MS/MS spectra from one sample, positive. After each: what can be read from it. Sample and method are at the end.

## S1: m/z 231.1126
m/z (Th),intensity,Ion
158.096,100,C11H12N+
188.071,30,C11H10NO2+
214.086,29,C13H12NO2+
168.081,17,C12H10N+
130.065,17,C9H8N+ indolylmethyl (quinolinium)
231.112,16,precursor
159.100,14,
146.060,11,C9H8NO+
179.107,10,
144.081,7,C10H10N+
74.024,6,C2H4NO2+
154.065,6,C11H8N+
215.090,6,
189.074,5,
-> [M+H]+ of Tetrahydroharman-3-carboxylic acid (C13H14N2O2); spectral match. CC1NC(C(=O)O)Cc2c1[nH]c1ccccc21. Class: Alkaloids and derivatives / Harmala alkaloids. tR 1.5 min.

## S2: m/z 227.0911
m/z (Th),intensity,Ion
167.070,100,C9H11O3+
178.062,64,
209.081,46,C11H13O4+
195.065,22,C10H11O4+
166.062,20,
227.091,20,precursor
181.086,19,C10H13O3+
139.075,17,C8H11O2+
168.074,13,
181.050,11,C9H9O4+
179.066,9,
152.047,9,
109.065,9,C7H9O+
125.060,9,C7H9O2+
-> Composition C11H15O5+; not identified further. tR 1.7 min.

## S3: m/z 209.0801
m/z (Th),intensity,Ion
194.058,100,
178.062,65,
209.080,60,precursor
166.062,22,
179.034,21,C9H7O4+
181.086,19,C10H13O3+
99.044,17,C5H7O2+
195.061,14,
151.075,9,C9H11O2+
179.066,9,
135.080,8,C9H11O+
95.049,6,C6H7O+
109.065,5,C7H9O+
121.065,5,C8H9O+
-> Composition C11H13O4+; not identified further. tR 1.7 min.

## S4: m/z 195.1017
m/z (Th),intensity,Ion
107.049,100,C7H7O+
195.102,81,precursor
163.075,62,C10H11O2+
167.070,57,C9H11O3+
135.080,43,C9H11O+
151.039,12,C8H7O3+
113.964,10,
180.078,10,
154.062,9,
164.079,9,
179.070,8,C10H11O3+
109.959,8,
105.070,8,C8H9+
79.054,7,C6H7+
-> Composition C11H15O3+; not identified further. tR 1.8 min.
Candidates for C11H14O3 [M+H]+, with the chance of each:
2,6-Dimethoxy-4-(1-propenyl)phenol, CC=Cc1cc(OC)c(O)c(OC)c1: 0.15
something else: 0.85

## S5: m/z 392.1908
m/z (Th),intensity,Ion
195.102,100,C11H15O3+
149.023,26,C8H5O3+
196.105,14,
163.075,11,C10H11O2+
167.070,9,C9H11O3+
107.049,6,C7H7O+
150.027,5,
-> Likely formula C17H26O9 ([M+NH4]+, ion C17H30NO9+). tR 1.8 min.
Candidates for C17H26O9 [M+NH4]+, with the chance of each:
CCC(O)c1cc(OC)c(OC2OC(CO)C(O)C(O)C2O)c(OC)c1: 0.26
something else: 0.74

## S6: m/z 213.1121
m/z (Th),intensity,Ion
167.070,100,C9H11O3+
107.049,39,C7H7O+
163.075,35,C10H11O2+
195.102,29,C11H15O3+
135.080,20,C9H11O+
107.085,14,C8H11+
168.074,13,
213.113,12,precursor
155.070,12,C8H11O3+
177.091,11,C11H13O2+
149.096,11,C10H13O+
167.109,11,
153.091,10,C9H13O2+
179.107,10,
-> Likely formula C11H16O4 ([M+H]+, ion C11H17O4+). Likely class: Phenols. tR 1.9 min.
Candidates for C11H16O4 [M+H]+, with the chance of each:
4-(3-hydroxypropyl)-2,6-dimethoxyphenol, COc1cc(CCCO)cc(OC)c1O: 0.12
something else: 0.88

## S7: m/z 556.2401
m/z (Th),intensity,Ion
249.112,100,C14H17O4+
181.049,75,C9H9O4+
250.115,17,
193.086,6,C11H13O3+
199.060,6,C9H11O5+
189.091,5,C12H13O2+
163.075,5,C10H11O2+
137.060,5,C8H9O2+
325.091,5,C15H17O8+
167.070,5,C9H11O3+
347.148,4,C19H23O6+
343.103,4,C15H19O9+
-> Likely formula C26H34O12 ([M+NH4]+, ion C26H38NO12+). tR 2.2 min.

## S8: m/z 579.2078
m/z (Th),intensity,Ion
167.070,100,C9H11O3+
181.049,31,C9H9O4+
173.060,24,C11H9O2+
579.208,18,precursor
387.144,15,C21H23O7+
417.154,12,C22H25O8+
168.073,11,
233.081,10,C13H13O4+
235.096,7,C13H15O4+
205.086,6,C12H13O3+
388.146,4,
-> Composition C28H35O13+; not identified further. Likely class: Lignan glycosides. tR 2.2 min.
Candidates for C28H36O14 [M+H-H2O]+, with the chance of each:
COc1cc(C2OCC3(OC4OC(CO)C(O)C(O)C4O)C(c4cc(OC)c(O)c(OC)c4)OCC23)cc(OC)c1O: 0.15
something else: 0.85

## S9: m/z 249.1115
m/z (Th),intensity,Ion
249.111,100,precursor
159.080,23,C11H11O+
187.075,16,C12H11O2+
131.086,11,C10H11+
189.091,10,C12H13O2+
204.078,8,
226.954,8,
231.101,8,C14H15O3+
161.096,8,C11H13O+
129.070,7,C10H9+
208.944,5,
203.938,5,
157.065,5,C11H9O+
171.080,5,C12H11O+
-> Composition C14H17O4+; not identified further. tR 2.3 min.

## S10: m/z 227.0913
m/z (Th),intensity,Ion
181.049,100,C9H9O4+
155.070,83,C8H11O3+
140.047,43,
73.029,38,C3H5O2+
123.080,36,
209.081,28,C11H13O4+
151.112,27,
209.153,22,
227.091,20,precursor
109.101,16,C8H13+
71.049,14,C4H7O+
133.101,14,
99.080,13,C6H11O+
99.044,13,C5H7O2+
-> Likely formula C11H14O5 ([M+H]+, ion C11H15O5+). Likely class: Organooxygen compounds. tR 2.3 min.
Candidates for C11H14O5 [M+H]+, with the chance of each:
COc1cc(C(=O)CCO)cc(OC)c1O: 0.25
COc1cc(C(=O)CCO)cc(CO)c1O: 0.03
something else: 0.72

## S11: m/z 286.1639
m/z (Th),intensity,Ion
141.091,100,C8H13O2+
123.080,39,
95.085,21,C7H11+
129.055,17,C6H9O3+
81.070,11,C6H9+
181.049,10,
142.094,10,
251.127,8,C14H19O4+
269.138,7,C14H21O5+
215.107,6,C14H15O2+
233.117,6,C14H17O3+
173.096,6,C12H13O+
99.044,5,C5H7O2+
125.060,5,C7H9O2+
-> Likely formula C14H20O5 ([M+NH4]+, ion C14H24NO5+). tR 2.3 min.
Candidates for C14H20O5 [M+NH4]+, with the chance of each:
CC1(C2CCC(C3(C)CCC(=O)O3)O2)CCC(=O)O1: 0.10
something else: 0.90

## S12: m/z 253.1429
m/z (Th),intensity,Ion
217.122,100,C14H17O2+
121.065,97,C8H9O+
235.132,52,C14H19O3+
199.112,39,C14H15O+
109.065,37,C7H9O+
147.117,29,C11H15+
81.070,27,C6H9+
189.127,26,C13H17O+
253.147,26,
99.044,25,C5H7O2+
93.070,24,C7H9+
175.112,22,C12H15O+
127.075,22,C7H11O2+
107.085,21,C8H11+
-> Composition C14H21O4+; not identified further. tR 2.3 min.

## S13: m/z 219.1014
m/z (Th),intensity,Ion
219.101,100,precursor
189.091,88,C12H13O2+
174.067,36,
201.091,32,C13H13O2+
159.080,24,C11H11O+
131.086,21,C10H11+
190.094,15,
157.065,14,C11H9O+
141.070,11,C11H9+
129.070,11,C10H9+
175.074,10,C11H11O2+
169.065,9,C12H9O+
186.067,8,
191.107,8,C12H15O2+
-> Composition C13H15O3+; not identified further. tR 2.4 min.

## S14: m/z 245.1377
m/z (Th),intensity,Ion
125.096,100,
189.112,84,C9H17O4+
97.101,83,C7H13+
245.138,66,precursor
211.133,33,
83.086,25,C6H11+
227.128,24,C12H19O4+
107.085,23,C8H11+
55.055,20,C4H7+
193.122,18,
171.101,18,C9H15O3+
57.034,13,C3H5O+
67.054,13,C5H7+
126.099,11,
-> Composition C12H21O5+; not identified further. tR 2.4 min.

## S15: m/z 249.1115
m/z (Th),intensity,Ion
249.111,100,precursor
159.080,24,C11H11O+
187.075,18,C12H11O2+
131.086,12,C10H11+
189.091,11,C12H13O2+
204.078,10,
231.101,8,C14H15O3+
226.954,8,
161.096,8,C11H13O+
129.070,8,C10H9+
203.938,5,
157.064,5,C11H9O+
171.080,5,C12H11O+
208.944,5,
-> Composition C14H17O4+; not identified further. tR 2.5 min.

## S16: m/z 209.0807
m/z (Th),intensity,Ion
177.054,100,C10H9O3+
55.018,87,C3H3O+
209.081,70,precursor
191.070,54,C11H11O3+
149.060,53,C9H9O2+
121.065,37,C8H9O+
145.028,37,C9H5O2+
57.034,35,
103.054,22,C8H7+
131.049,18,C9H7O+
153.054,16,C8H9O3+
93.070,16,C7H9+
178.058,15,
181.086,15,
-> [M+H]+ of C11H12O4. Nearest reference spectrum Sinapaldehyde, COc1cc(C=CC=O)cc(OC)c1O; the fit is partial, so an isomer is as likely. Belongs to Phenols. tR 2.6 min.

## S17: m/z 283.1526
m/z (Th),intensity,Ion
99.044,100,C5H7O2+
283.151,40,precursor
71.049,28,C4H7O+
139.075,18,C8H11O2+
183.102,14,C10H15O3+
97.065,14,C6H9O+
165.091,12,C10H13O2+
125.060,10,C7H9O2+
261.041,10,
95.085,10,C7H11+
135.080,9,C9H11O+
93.070,9,C7H9+
81.070,9,C6H9+
123.080,8,
-> Composition C15H23O5+; not identified further. tR 2.6 min.
Candidates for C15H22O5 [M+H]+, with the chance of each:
2,5,8,11,14-Pentadecanepentone, CC(=O)CCC(=O)CCC(=O)CCC(=O)CCC(C)=O: 0.13
4,4-bis(2-oxopropyl)nonane-2,5,8-trione, CC(=O)CCC(=O)C(CC(C)=O)(CC(C)=O)CC(C)=O: 0.07
something else: 0.80

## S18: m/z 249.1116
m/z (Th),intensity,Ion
249.111,100,precursor
159.080,26,C11H11O+
187.075,20,C12H11O2+
131.086,13,C10H11+
204.078,11,
189.091,11,C12H13O2+
129.070,8,C10H9+
161.096,8,C11H13O+
231.101,8,C14H15O3+
157.065,5,C11H9O+
171.080,5,C12H11O+
188.079,4,
221.117,4,C13H17O3+
216.078,4,
-> Composition C14H17O4+; not identified further. tR 2.7 min.

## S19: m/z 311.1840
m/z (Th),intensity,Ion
311.187,100,precursor
151.039,93,C8H7O3+
209.117,49,C12H17O3+
125.060,40,C7H9O2+
99.045,27,C5H7O2+
125.096,24,
107.086,23,C8H11+
127.112,23,C8H15O+
123.080,23,
109.101,22,C8H13+
95.086,21,C7H11+
181.050,21,C9H9O4+
121.101,20,
93.070,20,C7H9+
-> Composition C17H27O5+; not identified further. This ion alone may not settle the call. tR 2.7 min.

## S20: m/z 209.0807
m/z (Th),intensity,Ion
149.060,100,C9H9O2+
191.107,71,
121.065,70,C8H9O+
177.055,49,C10H9O3+
109.065,48,C7H9O+
145.101,48,
163.111,47,
106.041,47,
93.070,27,C7H9+
125.060,26,C7H9O2+
93.033,24,C6H5O+
153.091,23,C9H13O2+
209.081,21,precursor
91.054,20,C7H7+
-> Composition C11H13O4+; not identified further. tR 2.7 min.
Candidates, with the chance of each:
Genipin, COC(=O)C1=COC(O)C2C(CO)=CCC12 as [M+H-H2O]+: 0.46
COC(=O)C1=COC(=O)C2C(C)=CCC12 as [M+H]+: 0.04
something else: 0.50

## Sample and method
Organism or sample type: Homo sapiens
Acquired on: Q Exactive
Study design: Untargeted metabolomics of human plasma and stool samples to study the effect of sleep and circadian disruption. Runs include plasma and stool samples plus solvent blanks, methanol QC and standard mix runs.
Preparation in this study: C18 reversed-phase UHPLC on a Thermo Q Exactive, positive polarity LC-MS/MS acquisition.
Method: C18 RP-UHPLC, positive mode, Q Exactive
Material: feces
Title: ONR HumanStudy
